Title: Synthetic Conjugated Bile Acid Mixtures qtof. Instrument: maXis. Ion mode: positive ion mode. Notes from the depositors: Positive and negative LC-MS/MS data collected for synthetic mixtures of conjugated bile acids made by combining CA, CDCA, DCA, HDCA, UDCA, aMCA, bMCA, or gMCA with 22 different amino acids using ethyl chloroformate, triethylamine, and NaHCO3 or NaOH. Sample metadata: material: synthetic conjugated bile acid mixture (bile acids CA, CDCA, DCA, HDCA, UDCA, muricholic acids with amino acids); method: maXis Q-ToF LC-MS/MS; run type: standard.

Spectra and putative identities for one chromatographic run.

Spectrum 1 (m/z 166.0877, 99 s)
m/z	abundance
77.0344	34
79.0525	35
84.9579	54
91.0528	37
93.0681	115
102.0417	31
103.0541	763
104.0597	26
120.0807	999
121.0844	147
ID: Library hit: Phenylalanine; C9H11NO2; [M+H]+; NC(Cc1ccccc1)C(=O)O. Belongs to Organic acids and derivatives / Carboxylic acids and derivatives.
Peak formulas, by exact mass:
- 120.0807 C8H10N+ phenylalanine immonium
- 103.0541 C8H7+ (CH5NO2 lost)

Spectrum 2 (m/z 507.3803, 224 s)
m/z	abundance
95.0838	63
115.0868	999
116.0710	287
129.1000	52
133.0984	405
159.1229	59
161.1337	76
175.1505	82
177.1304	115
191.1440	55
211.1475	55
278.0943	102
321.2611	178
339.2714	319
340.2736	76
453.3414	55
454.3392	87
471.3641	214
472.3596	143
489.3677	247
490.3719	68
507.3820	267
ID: C29H51N2O5+; most likely C29H50N2O5 as [M+H]+. No structure assigned. Likely class: Steroids and steroid derivatives. Estimated probability 0.93.
Peak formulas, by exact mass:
- 507.3820 C29H51N2O5+ (precursor)
- 489.3677 C29H49N2O4+ (H2O lost)
- 211.1475 C16H19+
- 191.1440 C13H19O+
- 161.1337 C12H17+
- 133.0984 C5H13N2O2+
- 116.0710 C5H10NO2+
- 115.0868 C5H11N2O+
Structure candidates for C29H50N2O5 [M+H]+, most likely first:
- Ornithine-DCA, CC(CCC(=O)NC(CCCN)C(=O)O)C1CCC2C3CCC4CC(O)CCC4(C)C3CC(O)C12C (in silico): 0.09
- CC(CCC(=O)NCCCC(N)C(=O)O)C1CCC2C3C(O)CC4CC(O)CCC4(C)C3CCC12C (in silico): 0.03
- CC(CCC(=O)NCCCC(N)C(=O)O)C1CCC2C3CC(O)C4CC(O)CCC4(C)C3CCC12C (in silico): 0.03
- not listed: 0.85

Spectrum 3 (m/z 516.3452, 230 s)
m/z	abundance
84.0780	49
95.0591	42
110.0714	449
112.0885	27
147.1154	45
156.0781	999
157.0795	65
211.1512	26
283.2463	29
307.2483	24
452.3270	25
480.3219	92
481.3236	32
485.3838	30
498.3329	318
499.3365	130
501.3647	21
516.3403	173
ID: C29H46N3O5+; most likely C29H45N3O5 as [M+H]+. No structure assigned. Likely class: Steroids and steroid derivatives. Estimated probability 0.94.
Peak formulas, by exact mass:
- 516.3403 C29H46N3O5+ (precursor)
- 498.3329 C29H44N3O4+ (H2O lost)
- 480.3219 C29H42N3O3+ (2 H2O lost)
- 156.0781 C6H10N3O2+
- 110.0714 C5H8N3+
Structure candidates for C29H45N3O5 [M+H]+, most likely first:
- CC(CC(=O)NC(Cc1cnc[nH]1)C(=O)O)C1CCC2C3C(O)CC4CC(O)CCC4(C)C3CCC12C (in silico): 0.13
- CC(CC(=O)NC(Cc1cnc[nH]1)C(=O)O)C1CCC2C3CC(O)C4CC(O)CCC4(C)C3CCC12C (in silico): 0.07
- not listed: 0.80

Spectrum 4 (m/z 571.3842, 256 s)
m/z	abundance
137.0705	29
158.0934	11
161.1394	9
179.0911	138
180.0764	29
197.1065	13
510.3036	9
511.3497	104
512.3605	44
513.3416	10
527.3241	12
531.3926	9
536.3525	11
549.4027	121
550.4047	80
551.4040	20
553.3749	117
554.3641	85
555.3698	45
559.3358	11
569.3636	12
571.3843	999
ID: Arg-UDCA, CC(CCC(=O)NC(CCCNC(=N)N)C(=O)O)C1CCC2C3C(O)CC4CC(O)CCC4(C)C3CCC12C or a close isomer (C30H52N4O5, [M+Na]+). Likely class: Steroids and steroid derivatives. Estimated probability 0.92.
Peak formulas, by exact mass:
- 571.3843 C30H52N4NaO5+ (precursor)
- 555.3698 C30H50N3NaO5+•
- 553.3749 C30H50N4NaO4+ (H2O lost)
- 527.3241 C27H44N4NaO5+ (C3H8 lost)
- 512.3605 C29H49N2NaO4+•
- 511.3497 C29H48N2NaO4+ (CH4N2O lost)
- 161.1394 C6H17N4O+
- 137.0705 C7H9N2O+
Structure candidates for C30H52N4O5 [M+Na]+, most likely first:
- Arg-UDCA, CC(CCC(=O)NC(CCCNC(=N)N)C(=O)O)C1CCC2C3C(O)CC4CC(O)CCC4(C)C3CCC12C: 0.10
- Arg-HDCA, CC(CCC(=O)NC(CCCNC(=N)N)C(=O)O)C1CCC2C3CC(O)C4CC(O)CCC4(C)C3CCC12C (in silico): 0.07
- Arg-DCA, CC(CCC(=O)NC(CCCNC(=N)N)C(=O)O)C1CCC2C3CCC4CC(O)CCC4(C)C3CC(O)C12C: 0.04
- not listed: 0.79

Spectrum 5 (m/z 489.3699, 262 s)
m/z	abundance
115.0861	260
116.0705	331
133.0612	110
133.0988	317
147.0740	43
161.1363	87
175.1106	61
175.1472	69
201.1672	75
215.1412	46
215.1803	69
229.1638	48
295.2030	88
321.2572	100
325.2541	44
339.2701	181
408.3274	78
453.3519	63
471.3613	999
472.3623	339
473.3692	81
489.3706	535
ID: The ion is C29H49N2O4+. Likely class: Steroids and steroid derivatives. Estimated probability 0.99.
Peak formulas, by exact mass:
- 489.3706 C29H49N2O4+ (precursor)
- 471.3613 C29H47N2O3+ (H2O lost)
- 453.3519 C29H45N2O2+ (2 H2O lost)
- 408.3274 C28H42NO+ (CH7NO3 lost)
- 325.2541 C23H33O+
- 295.2030 C16H27N2O3+
- 215.1803 C16H23+
- 133.0612 C4H9N2O3+
- 116.0705 C5H10NO2+
- 115.0861 C5H11N2O+

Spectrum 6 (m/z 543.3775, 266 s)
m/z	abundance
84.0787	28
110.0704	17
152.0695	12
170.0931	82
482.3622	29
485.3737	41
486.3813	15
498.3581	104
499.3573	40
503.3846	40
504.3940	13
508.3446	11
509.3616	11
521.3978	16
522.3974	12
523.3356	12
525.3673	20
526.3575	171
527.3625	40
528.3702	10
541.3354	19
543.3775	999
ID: [M+Na]+ of Lys-CDCA (C30H52N2O5); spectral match. C1CC2C3C(O)CC4CC(O)CCC4(C)C3CCC2(C)C1C(C)CCC(=O)NC(CCCCN)C(=O)O.
Peak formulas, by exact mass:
- 543.3775 C30H52N2NaO5+ (precursor)
- 525.3673 C30H50N2NaO4+ (H2O lost)
- 498.3581 C29H49NNaO4+ (CH3NO lost)
- 482.3622 C29H49NNaO3+ (CH3NO2 lost)
- 152.0695 C6H11NNaO2+

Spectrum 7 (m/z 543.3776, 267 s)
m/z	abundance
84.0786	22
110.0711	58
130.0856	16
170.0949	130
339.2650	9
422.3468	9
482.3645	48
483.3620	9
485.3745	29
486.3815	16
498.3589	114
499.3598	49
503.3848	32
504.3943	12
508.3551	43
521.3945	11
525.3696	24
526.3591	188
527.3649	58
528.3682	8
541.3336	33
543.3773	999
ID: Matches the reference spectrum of Lys-CDCA. Formula C30H52N2O5, ion [M+Na]+, structure CC(CCC(=O)NC(CCCCN)C(=O)O)C1CCC2C3C(O)CC4CC(O)CCC4(C)C3CCC12C.
Peak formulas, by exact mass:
- 543.3773 C30H52N2NaO5+ (precursor)
- 525.3696 C30H50N2NaO4+ (H2O lost)
- 498.3589 C29H49NNaO4+ (CH3NO lost)
- 483.3620 C30H47N2O3+ (H5NaO2 lost)
- 482.3645 C29H49NNaO3+ (CH3NO2 lost)
- 170.0949 C10H13NNa+
- 130.0856 C6H12NO2+ (*C(CCCCN)C(=O)O)

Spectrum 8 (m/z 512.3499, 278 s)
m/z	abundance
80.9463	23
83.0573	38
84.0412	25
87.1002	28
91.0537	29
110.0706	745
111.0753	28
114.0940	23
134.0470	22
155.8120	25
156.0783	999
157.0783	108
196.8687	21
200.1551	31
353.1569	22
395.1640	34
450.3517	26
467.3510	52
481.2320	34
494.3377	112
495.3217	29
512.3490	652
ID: The ion is C30H46N3O4+. Likely class: Steroids and steroid derivatives. Estimated probability 1.00.
Peak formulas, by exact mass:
- 512.3490 C30H46N3O4+ (precursor)
- 494.3377 C30H44N3O3+ (H2O lost)
- 110.0706 C5H8N3+

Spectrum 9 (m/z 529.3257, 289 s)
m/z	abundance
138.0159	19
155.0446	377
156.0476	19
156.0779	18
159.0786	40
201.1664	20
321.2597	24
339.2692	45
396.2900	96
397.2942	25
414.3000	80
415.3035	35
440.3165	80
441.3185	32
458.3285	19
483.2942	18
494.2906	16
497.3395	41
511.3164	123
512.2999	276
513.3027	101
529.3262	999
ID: Asn-UDCA, C28H46N2O6, [M+Na]+, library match (level 2). SMILES O=C(O)C(CC(N)=O)NC(=O)CCC(C)C1CCC2C3C(O)CC4CC(O)CCC4(C)C3CCC12C.
Peak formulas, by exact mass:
- 529.3262 C28H46N2NaO6+ (precursor)
- 512.2999 C28H43NNaO6+ (NH3 lost)
- 511.3164 C28H44N2NaO5+ (H2O lost)
- 321.2597 C24H33+
- 159.0786 C9H12NaO+
- 156.0779 C9H11NNa+
- 155.0446 C6H7N2O3+
- 138.0159 C4H5NNaO3+

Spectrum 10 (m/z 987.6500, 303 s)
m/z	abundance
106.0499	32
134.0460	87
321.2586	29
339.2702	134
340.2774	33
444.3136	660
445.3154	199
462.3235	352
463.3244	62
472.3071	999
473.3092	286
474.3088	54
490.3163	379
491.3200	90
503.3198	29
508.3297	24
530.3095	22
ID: No confident match or formula.

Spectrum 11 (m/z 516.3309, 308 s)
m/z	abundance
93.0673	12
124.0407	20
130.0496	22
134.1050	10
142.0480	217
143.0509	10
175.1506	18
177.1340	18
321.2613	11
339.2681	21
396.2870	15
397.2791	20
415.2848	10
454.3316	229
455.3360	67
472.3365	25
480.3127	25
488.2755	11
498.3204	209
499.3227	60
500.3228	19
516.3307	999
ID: The ion is C28H47NNaO6+. Likely class: Steroids and steroid derivatives. Estimated probability 1.00.
Peak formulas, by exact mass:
- 516.3307 C28H47NNaO6+ (precursor)
- 498.3204 C28H45NNaO5+ (H2O lost)
- 454.3316 C27H45NNaO3+ (CH2O3 lost)
- 396.2870 C24H39NNaO2+
- 142.0480 C4H9NNaO3+
- 130.0496 C5H8NO3+
- 124.0407 C6H6NO2+

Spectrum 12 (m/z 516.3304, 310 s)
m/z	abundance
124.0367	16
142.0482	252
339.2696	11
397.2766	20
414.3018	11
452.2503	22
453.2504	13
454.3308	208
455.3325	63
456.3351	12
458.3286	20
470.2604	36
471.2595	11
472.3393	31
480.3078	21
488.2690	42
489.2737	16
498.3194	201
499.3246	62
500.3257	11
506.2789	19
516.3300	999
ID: [M+Na]+, C28H47NO6, CC(O)C(NC(=O)CCC(C)C1CCC2C3C(O)CC4CC(O)CCC4(C)C3CCC12C)C(=O)O, Thr-UDCA [level 2].
Peak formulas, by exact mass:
- 516.3300 C28H47NNaO6+ (precursor)
- 498.3194 C28H45NNaO5+ (H2O lost)
- 472.3393 C27H47NNaO4+ (CO2 lost)
- 454.3308 C27H45NNaO3+ (CH2O3 lost)
- 397.2766 C26H37O3+
- 142.0482 C4H9NNaO3+
- 124.0367 C4H7NNaO2+

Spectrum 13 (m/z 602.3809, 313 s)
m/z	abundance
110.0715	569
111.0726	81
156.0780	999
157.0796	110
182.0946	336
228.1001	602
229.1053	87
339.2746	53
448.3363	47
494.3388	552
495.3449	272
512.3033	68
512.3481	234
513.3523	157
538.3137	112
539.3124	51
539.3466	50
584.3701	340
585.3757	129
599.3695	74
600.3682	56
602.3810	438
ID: C33H52N3O7+; most likely C33H51N3O7 as [M+H]+. No structure assigned. Likely class: Steroids and steroid derivatives. Estimated probability 0.92.
Peak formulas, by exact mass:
- 602.3810 C33H52N3O7+ (precursor)
- 584.3701 C33H50N3O6+ (H2O lost)
- 539.3466 C32H47N2O5+ (CH5NO2 lost)
- 539.3124 C31H43N2O6+ (C2H9NO lost)
- 513.3523 C27H49N2O7+ (C6H3N lost)
- 512.3481 C30H46N3O4+ (C3H6O3 lost)
- 512.3033 C30H42NO6+ (C3H10N2O lost)
- 494.3388 C30H44N3O3+
- 182.0946 C10H14O3+•
- 156.0780 C6H10N3O2+
- 110.0715 C5H8N3+

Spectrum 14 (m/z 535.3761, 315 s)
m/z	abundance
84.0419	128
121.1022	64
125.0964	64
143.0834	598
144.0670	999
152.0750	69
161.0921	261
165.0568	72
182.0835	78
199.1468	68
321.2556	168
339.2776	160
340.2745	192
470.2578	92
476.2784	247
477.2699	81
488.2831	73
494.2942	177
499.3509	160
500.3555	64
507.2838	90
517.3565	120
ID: The ion is C30H51N2O6+. Likely class: Steroids and steroid derivatives. Estimated probability 0.96.
Peak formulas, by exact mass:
- 321.2556 C19H33N2O2+
- 161.0921 C6H13N2O3+
- 144.0670 C6H10NO3+
- 125.0964 C8H13O+
- 121.1022 C9H13+

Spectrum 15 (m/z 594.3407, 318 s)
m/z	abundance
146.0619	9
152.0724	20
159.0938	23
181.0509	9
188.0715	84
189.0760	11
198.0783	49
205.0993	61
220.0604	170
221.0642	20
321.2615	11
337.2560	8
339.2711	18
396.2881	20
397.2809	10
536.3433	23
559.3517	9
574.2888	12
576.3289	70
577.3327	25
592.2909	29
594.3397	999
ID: Putatively Ldopa-udca (C33H49NO7, [M+Na]+): CC(CCC(=O)NC(Cc1ccc(O)c(O)c1)C(=O)O)C1CCC2C3C(O)CC4CC(O)CCC4(C)C3CCC12C.
Peak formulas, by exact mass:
- 594.3397 C33H49NNaO7+ (precursor)
- 576.3289 C33H47NNaO6+ (H2O lost)
- 337.2560 C24H33O+
- 220.0604 C11H10NO4+
- 188.0715 C11H10NO2+
- 181.0509 C9H9O4+ (*C(Cc1ccc(O)c(O)c1)C(=O)O)

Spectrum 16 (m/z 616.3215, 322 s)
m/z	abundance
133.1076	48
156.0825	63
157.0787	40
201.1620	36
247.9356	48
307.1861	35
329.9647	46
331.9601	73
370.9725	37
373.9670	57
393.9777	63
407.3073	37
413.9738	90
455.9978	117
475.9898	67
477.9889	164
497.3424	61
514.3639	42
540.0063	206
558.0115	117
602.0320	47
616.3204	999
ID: Unknown.

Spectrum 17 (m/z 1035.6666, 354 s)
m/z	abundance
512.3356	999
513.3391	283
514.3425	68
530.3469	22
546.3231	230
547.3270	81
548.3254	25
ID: Precursor ion composition C56H92N4NaO12+; no structure assigned.

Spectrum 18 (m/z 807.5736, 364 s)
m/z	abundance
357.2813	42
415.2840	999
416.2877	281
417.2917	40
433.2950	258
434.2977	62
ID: The ion is C48H80NaO8+. Likely class: Steroids and steroid derivatives. Estimated probability 1.00.
Peak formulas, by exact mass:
- 357.2813 C24H37O2+

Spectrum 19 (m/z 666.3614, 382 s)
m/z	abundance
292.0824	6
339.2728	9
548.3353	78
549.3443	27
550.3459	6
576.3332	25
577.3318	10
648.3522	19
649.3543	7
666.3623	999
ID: The ion is C36H53NNaO9+. This ion alone may not settle the call. Estimated probability 0.91.
Peak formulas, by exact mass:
- 666.3623 C36H53NNaO9+ (precursor)
- 648.3522 C36H51NNaO8+ (H2O lost)
- 292.0824 C14H14NO6+
